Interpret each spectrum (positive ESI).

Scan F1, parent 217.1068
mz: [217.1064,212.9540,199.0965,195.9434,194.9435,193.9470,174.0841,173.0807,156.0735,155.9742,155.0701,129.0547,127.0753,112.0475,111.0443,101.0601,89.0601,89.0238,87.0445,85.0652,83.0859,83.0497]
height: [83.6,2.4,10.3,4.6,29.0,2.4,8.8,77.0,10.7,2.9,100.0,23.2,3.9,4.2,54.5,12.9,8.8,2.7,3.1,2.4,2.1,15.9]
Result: The ion is C10H17O5+. Retention time: 11.9 min.
Peak formulas, by exact mass: 83.0497 C5H7O+ loss of C5H10O4 | 89.0601 C4H9O2+ loss of C6H8O3 | 101.0601 C5H9O2+ loss of C5H8O3 | 111.0443 C6H7O2+ loss of C4H10O3 | 129.0547 C6H9O3+ loss of C4H8O2 | 173.0807 C8H13O4+ loss of C2H4O | 199.0965 C10H15O4+ loss of H2O | 217.1064 C10H17O5+ precursor

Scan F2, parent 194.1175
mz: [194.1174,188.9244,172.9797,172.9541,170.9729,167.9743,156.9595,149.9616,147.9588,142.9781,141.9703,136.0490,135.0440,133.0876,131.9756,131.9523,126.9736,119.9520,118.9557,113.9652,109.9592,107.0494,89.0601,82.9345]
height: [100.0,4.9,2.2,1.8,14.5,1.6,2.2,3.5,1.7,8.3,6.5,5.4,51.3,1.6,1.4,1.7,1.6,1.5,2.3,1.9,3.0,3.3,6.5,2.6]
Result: The ion is C11H16NO2+. Retention time: 12.0 min.
Peak formulas, by exact mass: 107.0494 C7H7O+ loss of C4H9NO | 135.0440 C8H7O2+ loss of C3H9N | 194.1174 C11H16NO2+ precursor

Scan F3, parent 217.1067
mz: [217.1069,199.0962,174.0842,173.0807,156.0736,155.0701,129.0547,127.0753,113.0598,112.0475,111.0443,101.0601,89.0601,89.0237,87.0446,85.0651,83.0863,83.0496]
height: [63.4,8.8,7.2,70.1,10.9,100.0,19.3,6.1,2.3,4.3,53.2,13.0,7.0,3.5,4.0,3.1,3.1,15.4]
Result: The ion is C10H17O5+. Retention time: 12.0 min.
Peak formulas, by exact mass: 83.0496 C5H7O+ loss of C5H10O4 | 89.0601 C4H9O2+ loss of C6H8O3 | 101.0601 C5H9O2+ loss of C5H8O3 | 111.0443 C6H7O2+ loss of C4H10O3 | 127.0753 C7H11O2+ loss of C3H6O3 | 129.0547 C6H9O3+ loss of C4H8O2 | 173.0807 C8H13O4+ loss of C2H4O | 199.0962 C10H15O4+ loss of H2O | 217.1069 C10H17O5+ precursor

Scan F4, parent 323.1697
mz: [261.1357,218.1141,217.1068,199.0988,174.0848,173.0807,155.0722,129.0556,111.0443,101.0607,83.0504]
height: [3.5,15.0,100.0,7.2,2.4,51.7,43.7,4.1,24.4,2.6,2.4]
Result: The ion is C14H27O8+. Likely class: Fatty Acyls. Retention time: 11.9 min.
Peak formulas, by exact mass: 111.0443 C6H7O2+ | 129.0556 C6H9O3+ loss of C8H18O5 | 173.0807 C8H13O4+ loss of C6H14O4 | 217.1068 C10H17O5+ loss of C4H10O3

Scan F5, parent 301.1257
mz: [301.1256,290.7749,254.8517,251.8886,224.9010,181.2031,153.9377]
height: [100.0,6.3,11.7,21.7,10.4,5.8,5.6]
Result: Unknown. Retention time: 12.0 min.

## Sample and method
Sample origin: Homo sapiens
Mass spectrometer: Q Exactive
Study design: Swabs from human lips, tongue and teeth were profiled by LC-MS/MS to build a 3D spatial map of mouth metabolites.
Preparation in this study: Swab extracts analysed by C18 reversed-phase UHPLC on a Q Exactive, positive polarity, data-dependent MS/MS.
Material: mouth swab
Method: C18 RP-UHPLC, Q Exactive, positive mode
Title: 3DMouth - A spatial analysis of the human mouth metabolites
Keywords: Human, Swab, Mouth, Teeth
